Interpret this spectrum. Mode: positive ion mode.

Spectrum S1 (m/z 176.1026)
113.071 Th, 100 [C5H9N2O+ loss of CH5NO2]
114.054 Th, 26 [C5H8NO2+ loss of CH6N2O]
114.077 Th, 21
159.077 Th, 18 [C6H11N2O3+ loss of NH3]
118.087 Th, 17 [C5H12NO2+ loss of CH2N2O]
98.061 Th, 11 [C5H8NO+ loss of CH6N2O2]
112.114 Th, 7
107.074 Th, 6
122.930 Th, 5
96.043 Th, 5
96.084 Th, 5
134.074 Th, 5
141.004 Th, 5
130.084 Th, 4
Annotation?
Ion C6H14N3O3+, likely [M+H]+ of C6H13N3O3; structure open. (p = 0.91). tR 18 s.
Possible structures for C6H13N3O3 [M+H]+ (probability): Citrulline, NC(=O)NCCCC(N)C(=O)O: 0.44 | not listed: 0.56

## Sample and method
Organism or sample type: Mus musculus
Mass spectrometer: impact
This injection: method: C18 RP-UHPLC, Bruker Maxis Impact, positive ESI; extract: methanol-water (1:1); material: caecum tissue; health: healthy
Study: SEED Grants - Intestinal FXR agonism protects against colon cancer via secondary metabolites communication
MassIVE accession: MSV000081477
